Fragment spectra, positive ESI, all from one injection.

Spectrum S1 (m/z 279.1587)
100.0115 2
104.0353 2
115.0550 2
126.8823 2
149.0233 100 C8H5O3+
171.1849 2
229.9238 4
261.2146 2
279.1589 3 precursor
Result: Likely formula C16H22O4 ([M+H]+, ion C16H23O4+). Class: Benzene and substituted derivatives. (p = 0.92). It comes off at 1.3 min.
Structure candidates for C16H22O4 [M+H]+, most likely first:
Dibutyl phthalate, CCCCOC(=O)c1ccccc1C(=O)OCCCC 0.30
Diisobutyl phthalate, CC(C)COC(=O)c1ccccc1C(=O)OCC(C)C 0.07
Octyl hydrogen phthalate, CCCCCCCCOC(=O)c1ccccc1C(=O)O 0.06
none of these 0.57

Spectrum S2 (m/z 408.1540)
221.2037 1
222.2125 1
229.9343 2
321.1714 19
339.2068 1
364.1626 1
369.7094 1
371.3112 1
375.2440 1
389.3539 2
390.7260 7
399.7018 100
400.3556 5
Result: No confident match or formula. It comes off at 2.4 min.

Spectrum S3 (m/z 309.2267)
99.0802 7 C6H11O+
101.0954 2
102.0721 4
115.0746 5 C6H11O2+
115.0940 5
117.0908 100 C6H13O2+
129.0730 31
130.0779 6
143.0876 2
159.0591 2
171.1197 19
172.1227 9
175.1327 18 C9H19O3+
176.1106 6
193.1443 4
213.0169 2
233.2207 6
239.2153 3
249.0639 4
277.2118 3
284.1088 2
291.0760 5
Result: Likely formula C15H32O6 ([M+H]+, ion C15H33O6+). Class: Organooxygen compounds. (p = 0.90). It comes off at 2.9 min.
Structure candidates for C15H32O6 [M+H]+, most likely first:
PPG (5), CC(O)COC(C)COC(C)COC(C)COC(C)CO 0.08
OCCCOCCCOCCCOCCCOCCCO 0.07
none of these 0.85

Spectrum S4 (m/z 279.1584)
91.0125 1
95.0852 1
100.0876 1
127.9242 1
133.8867 1
149.0232 100 C8H5O3+
163.0239 1
166.1226 1
194.2295 1
279.1563 7 precursor
Result: Likely formula C16H22O4 ([M+H]+, ion C16H23O4+). (p = 0.96). It comes off at 3.1 min.
Structure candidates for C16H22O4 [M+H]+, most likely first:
Dibutyl phthalate, CCCCOC(=O)c1ccccc1C(=O)OCCCC 0.47
Diisobutyl phthalate, CC(C)COC(=O)c1ccccc1C(=O)OCC(C)C 0.07
Octyl hydrogen phthalate, CCCCCCCCOC(=O)c1ccccc1C(=O)O 0.04
none of these 0.42

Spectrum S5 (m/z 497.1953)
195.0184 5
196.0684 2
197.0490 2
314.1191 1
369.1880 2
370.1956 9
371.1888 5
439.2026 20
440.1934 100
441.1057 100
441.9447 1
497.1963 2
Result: No annotation. It comes off at 4.6 min.

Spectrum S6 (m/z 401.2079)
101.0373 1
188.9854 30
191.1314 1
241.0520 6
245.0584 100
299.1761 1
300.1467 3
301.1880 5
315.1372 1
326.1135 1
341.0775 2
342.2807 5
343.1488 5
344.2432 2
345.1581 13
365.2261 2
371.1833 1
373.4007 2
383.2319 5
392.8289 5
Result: Unassigned. It comes off at 5.1 min.

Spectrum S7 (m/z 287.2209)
95.0854 2
104.0707 4
107.0856 2
109.1016 2
119.0853 2
121.1009 6 C9H13+
137.1322 2
139.1117 17 C9H15O+
147.1177 2
149.0959 2
157.1225 2
167.1070 2
177.0676 26
185.1172 100 C10H17O3+
201.1644 2
203.1280 26 C10H19O4+ (loss of C6H12)
213.1641 3
227.1787 3
229.1957 2
231.1738 3
243.2104 4
269.2264 14
Result: Likely formula C16H30O4 ([M+H]+, ion C16H31O4+). Class: Fatty Acyls. (p = 0.99). It comes off at 6.8 min.
Structure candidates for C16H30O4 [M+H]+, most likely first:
Diisopropyl sebacate, CC(C)OC(=O)CCCCCCCCC(=O)OC(C)C 0.24
none of these 0.76

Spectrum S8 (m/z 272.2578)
95.0852 13 C7H11+
97.1009 3 C7H13+
99.8836 1
109.1009 10 C8H13+
111.1170 4 C8H15+
123.1170 6 C9H15+
137.1318 3
167.1845 1
182.0628 2
193.1957 2
211.2056 14 C14H27O+ (loss of C2H7NO)
229.9983 1
243.1223 1
244.2627 10
254.1025 2
254.2475 28 C16H32NO+ (loss of H2O)
255.2319 84 C16H31O2+ (loss of NH3)
272.2584 100 precursor
Result: C16H33NO2, [M+H]+: Myristoyl Ethanolamide or an isomer (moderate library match). CCCCCCCCCCCCCC(=O)NCCO In shorthand, NAE 14:0. Chain, branch and double-bond positions are not determined. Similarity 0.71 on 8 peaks. It comes off at 7.4 min.

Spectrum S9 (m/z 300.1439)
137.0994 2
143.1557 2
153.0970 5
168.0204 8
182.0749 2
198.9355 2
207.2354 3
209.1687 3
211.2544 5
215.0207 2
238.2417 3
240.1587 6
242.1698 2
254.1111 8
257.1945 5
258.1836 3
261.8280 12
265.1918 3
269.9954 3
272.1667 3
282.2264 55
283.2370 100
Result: Not annotated. It comes off at 9.6 min.

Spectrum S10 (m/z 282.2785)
95.0852 7 C7H11+
97.1009 11 C7H13+
100.0755 5 C5H10NO+
109.1011 6 C8H13+
111.0804 4 C7H11O+
111.1167 8 C8H15+
114.0912 9 C6H12NO+
121.1011 6 C9H13+
123.1168 4 C9H15+
125.0960 4 C8H13O+
128.1071 8 C7H14NO+
135.1169 9 C10H15+
139.1118 4 C9H15O+
142.1227 5 C8H16NO+
149.1325 8 C11H17+
156.1383 4 C9H18NO+
163.1482 6
177.1637 4
191.1795 4
247.2421 30 C18H31+ (loss of H2O + NH3)
265.2525 26 C18H33O+ (loss of NH3)
282.2792 100 precursor
Result: FA 18:1 amide, C18H35NO, [M+H]+ (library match). Double-bond position and branching are not determined. (fatty acid amide). It comes off at 9.7 min.

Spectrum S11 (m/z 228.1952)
93.0696 6 C7H9+
95.0852 53 C7H11+
97.0645 6 C6H9O+
97.1009 20 C7H13+
109.1010 50 C8H13+
111.0802 8 C7H11O+
111.1167 5 C8H15+
119.0854 13 C9H11+
121.1009 5 C9H13+
123.1168 8 C9H15+
133.1011 19 C10H13+ (loss of C3H13NO2)
135.1168 7 C10H15+ (loss of C3H11NO2)
137.0961 10
147.1168 10 C11H15+ (loss of C2H11NO2)
149.1324 9 C11H17+ (loss of C2H9NO2)
151.1118 7 C10H15O+ (loss of C3H11NO)
151.1481 16 C11H19+ (loss of C2H7NO2)
175.1479 100 C13H19+ (loss of 2 H2O + NH3)
193.1586 61 C13H21O+ (loss of H2O + NH3)
210.1852 55 C13H24NO+ (loss of H2O)
211.1693 28 C13H23O2+ (loss of NH3)
228.1958 55 precursor
Result: The ion is C13H26NO2+. Class: Fatty Acyls. (p = 1.00). It comes off at 9.7 min.

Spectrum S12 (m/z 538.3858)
104.1069 47 C5H14NO+
124.9999 1
184.0734 100 C5H15NO4P+
185.0769 2
258.1104 3
355.3212 4
461.3029 1
520.3770 13 C27H55NO6P+ (loss of H2O)
521.3797 2
538.3868 28 precursor
Result: Level 3: LPC 19:0 | C27H56NO7P | [M+H]+. It comes off at 9.9 min.

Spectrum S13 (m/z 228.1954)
93.0696 6 C7H9+
95.0852 51 C7H11+
97.0645 5 C6H9O+
97.1009 19 C7H13+
107.0854 5 C8H11+
109.1010 48 C8H13+
111.0802 7 C7H11O+
119.0854 12 C9H11+
121.1011 5 C9H13+
123.1168 9 C9H15+
133.1011 16 C10H13+ (loss of C3H13NO2)
135.1168 7 C10H15+ (loss of C3H11NO2)
137.0961 11
147.1168 10 C11H15+ (loss of C2H11NO2)
149.1324 8 C11H17+ (loss of C2H9NO2)
151.1117 5 C10H15O+ (loss of C3H11NO)
151.1481 15 C11H19+ (loss of C2H7NO2)
175.1480 100 C13H19+ (loss of 2 H2O + NH3)
193.1586 58 C13H21O+ (loss of H2O + NH3)
210.1852 54 C13H24NO+ (loss of H2O)
211.1693 27 C13H23O2+ (loss of NH3)
228.1958 50 precursor
Result: The ion is C13H26NO2+. Class: Fatty Acyls. (p = 1.00). It comes off at 10.3 min.

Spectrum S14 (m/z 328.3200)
95.0852 1
97.1007 1
100.1118 18 C6H14N+
109.1010 1
118.1225 3 C6H16NO+
123.1164 1
255.2317 30 C16H31O2+ (loss of C4H11N)
267.2684 1
310.3102 3 C20H40NO+ (loss of H2O)
311.2942 10 C20H39O2+ (loss of NH3)
328.3207 100 precursor
Result: Likely formula C20H41NO2 ([M+H]+, ion C20H42NO2+). (p = 0.98). It comes off at 10.9 min.
Structure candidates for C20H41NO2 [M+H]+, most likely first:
2-(diethylamino)ethyl tetradecanoate, CCCCCCCCCCCCCC(=O)OCCN(CC)CC 0.48
none of these 0.52

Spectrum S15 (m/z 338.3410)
95.0853 10
97.1010 16 C7H13+
100.0755 6
109.1012 10 C8H13+
111.1168 12 C8H15+
114.0913 11 C6H12NO+
121.1012 8 C9H13+
123.1169 7 C9H15+
125.0962 6
128.1071 10 C7H14NO+
135.1170 13 C10H15+
139.1119 6 C9H15O+
142.1228 7 C8H16NO+
149.1326 11 C11H17+
156.1384 6 C9H18NO+
163.1483 8 C12H19+
170.1542 5 C10H20NO+
177.1640 6 C13H21+
184.1697 5 C11H22NO+
303.3050 36 C22H39+ (loss of H2O + NH3)
321.3154 37 C22H41O+ (loss of NH3)
338.3422 100 precursor
Result: FA 22:1 amide, C22H43NO, [M+H]+ (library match). Double-bond position and branching are not determined. Compound class: fatty acid amide. It comes off at 13.8 min.

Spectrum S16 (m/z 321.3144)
95.0851 10 C7H11+
97.0647 1 C6H9O+
97.1008 12 C7H13+
107.0853 1 C8H11+
109.1010 7 C8H13+
111.0802 2 C7H11O+
111.1166 8 C8H15+
121.1010 4 C9H13+
123.1167 6 C9H15+
125.1323 3 C9H17+
135.1169 6 C10H15+
137.1324 3 C10H17+
149.1323 4 C11H17+
151.1484 2 C11H19+
163.1480 2 C12H19+
165.1641 1 C12H21+
177.1638 2 C13H21+
205.1946 1 C15H25+
233.2263 1 C17H29+ (loss of C5H12O)
247.2420 1 C18H31+ (loss of C4H10O)
303.3044 22 C22H39+ (loss of H2O)
321.3147 100 precursor
Result: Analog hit: Lactobacillic acid | CCCCCCC1CC1CCCCCCCCCC(=O)O | [M+H-H2O]+ | delta +42.0470 | +C3H6. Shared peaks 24, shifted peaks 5. That gives C22H41O+. It comes off at 14.0 min.

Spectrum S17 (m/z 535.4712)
93.0696 6 C7H9+
95.0852 30 C7H11+
97.0644 1 C6H9O+
97.1008 17 C7H13+
107.0854 5 C8H11+
109.1010 33 C8H13+
111.0803 2 C7H11O+
111.1166 9 C8H15+
121.1010 24 C9H13+
123.1167 14 C9H15+
125.1325 2 C9H17+
135.1168 21 C10H15+
137.1324 5 C10H17+
139.1115 1 C9H15O+
149.1324 6 C11H17+
151.1481 2 C11H19+
153.1273 2 C10H17O+
191.1793 11 C14H23+
209.1898 22 C14H25O+
235.2417 2 C17H31+
253.2526 9 C17H33O+
535.4713 100 precursor
Result: The ion is C34H63O4+. Class: Glycerolipids. (p = 0.95). It comes off at 14.0 min.

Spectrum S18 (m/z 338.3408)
95.0852 10
97.1009 16 C7H13+
100.0754 7
109.1010 10 C8H13+
111.0803 5
111.1167 13 C8H15+
114.0912 11 C6H12NO+
121.1010 8 C9H13+
123.1168 7 C9H15+
125.0961 6
128.1070 10 C7H14NO+
135.1168 13 C10H15+
139.1116 5 C9H15O+
142.1226 8 C8H16NO+
149.1324 13 C11H17+
156.1381 6 C9H18NO+
163.1480 8 C12H19+
170.1539 6 C10H20NO+
184.1695 6 C11H22NO+
303.3046 35 C22H39+ (loss of H2O + NH3)
321.3150 35 C22H41O+ (loss of NH3)
338.3417 100 precursor
Result: FA 22:1 amide, C22H43NO, [M+H]+ (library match). It comes off at 14.1 min.

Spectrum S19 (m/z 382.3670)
100.1118 20 C6H14N+
116.1067 1
118.1225 3 C6H16NO+
309.2784 32 C20H37O2+ (loss of C4H11N)
323.2257 1
382.3677 100 precursor
Result: Likely formula C24H47NO2 ([M+H]+, ion C24H48NO2+). Class: Fatty Acyls. (p = 0.81). It comes off at 14.2 min.

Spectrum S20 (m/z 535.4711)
93.0696 6 C7H9+
95.0852 33 C7H11+
97.0646 2 C6H9O+
97.1009 18 C7H13+
107.0853 6 C8H11+
109.1010 36 C8H13+
111.0802 2 C7H11O+
111.1166 10 C8H15+
121.1010 25 C9H13+
123.1167 15 C9H15+
125.1322 2 C9H17+
135.1168 21 C10H15+
137.1324 4 C10H17+
139.1115 1 C9H15O+
149.1323 7 C11H17+
151.1478 2 C11H19+
153.1273 2 C10H17O+
191.1793 12 C14H23+
209.1899 22 C14H25O+
235.2419 3 C17H31+
253.2526 10 C17H33O+
535.4713 100 precursor
Result: The ion is C34H63O4+. Class: Glycerolipids. (p = 0.95). It comes off at 14.2 min.

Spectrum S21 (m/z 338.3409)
95.0853 3
97.1009 5 C7H13+
100.0755 2
109.1011 3 C8H13+
111.1167 3 C8H15+
114.0912 3 C6H12NO+
121.1011 2 C9H13+
123.1168 2 C9H15+
125.0961 2
125.1323 2 C9H17+
128.1070 3 C7H14NO+
135.1169 4 C10H15+
139.1118 2 C9H15O+
142.1226 2 C8H16NO+
149.1324 4 C11H17+
156.1382 2 C9H18NO+
163.1481 2 C12H19+
170.1539 2 C10H20NO+
177.1638 2 C13H21+
303.3047 10 C22H39+ (loss of H2O + NH3)
321.3152 11 C22H41O+ (loss of NH3)
338.3417 100 precursor
Result: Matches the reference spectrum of FA 22:1 amide: C22H43NO, ion [M+H]+. It comes off at 14.3 min.

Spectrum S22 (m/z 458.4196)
98.0961 3
116.1068 3
156.1382 15 C9H18NO+
174.1488 99 C9H20NO2+
192.1595 2
325.3102 55 C21H41O2+
440.4101 6 C27H54NO3+ (loss of H2O)
458.4203 100 precursor
Result: Likely formula C27H55NO4 ([M+H]+, ion C27H56NO4+). Class: Fatty Acyls. (p = 0.94). It comes off at 14.7 min.
Structure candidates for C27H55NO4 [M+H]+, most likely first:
CCCCCCCCCCCCCCCCCC(=O)OC(C)CN(CC(C)O)CC(C)O (in silico) 0.10
none of these 0.90

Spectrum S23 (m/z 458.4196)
98.0962 2
116.1069 2
156.1383 13 C9H18NO+
174.1488 78 C9H20NO2+
192.1591 1
325.3102 64 C21H41O2+
440.4099 5 C27H54NO3+ (loss of H2O)
458.4204 100 precursor
Result: Likely formula C27H55NO4 ([M+H]+, ion C27H56NO4+). Class: Fatty Acyls. (p = 0.94). It comes off at 15.0 min.
Structure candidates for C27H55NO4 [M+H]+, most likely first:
CCCCCCCCCCCCCCCCCC(=O)OC(C)CN(CC(C)O)CC(C)O (in silico) 0.10
none of these 0.90

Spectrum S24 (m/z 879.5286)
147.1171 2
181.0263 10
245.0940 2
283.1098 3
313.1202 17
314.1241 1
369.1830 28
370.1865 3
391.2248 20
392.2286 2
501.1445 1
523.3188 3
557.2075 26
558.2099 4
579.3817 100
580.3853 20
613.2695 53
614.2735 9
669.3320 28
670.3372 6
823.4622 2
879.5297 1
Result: No confident match or formula. It comes off at 18.0 min.

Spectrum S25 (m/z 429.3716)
95.0853 3
149.0960 6 C10H13O+
163.1118 19 C11H15O+
165.0909 100 C10H13O2+
175.1116 5 C12H15O+
177.0908 9 C11H13O2+
191.1065 10 C12H15O2+
201.1273 4
205.1221 14 C13H17O2+
215.1429 2
219.1379 11 C14H19O2+
233.1534 6 C15H21O2+
247.1690 4 C16H23O2+
261.1848 3
275.2003 4 C18H27O2+
289.2159 5 C19H29O2+
303.2317 5 C20H31O2+
317.2471 3
373.3101 3
401.3415 6 C27H45O2+ (loss of C2H4)
411.3617 4 C29H47O+ (loss of H2O)
429.3723 56 precursor
Result: The ion is C29H49O2+. Class: Prenol lipids. (p = 0.98). It comes off at 18.9 min.

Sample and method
Mass spectrometer: LTQ Velos ETD
Preparation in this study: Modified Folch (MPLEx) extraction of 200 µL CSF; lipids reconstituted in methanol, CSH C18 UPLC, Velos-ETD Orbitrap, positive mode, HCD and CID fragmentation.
Method: lipidomics LC-MS/MS positive mode
Run type: pooled QC
Title: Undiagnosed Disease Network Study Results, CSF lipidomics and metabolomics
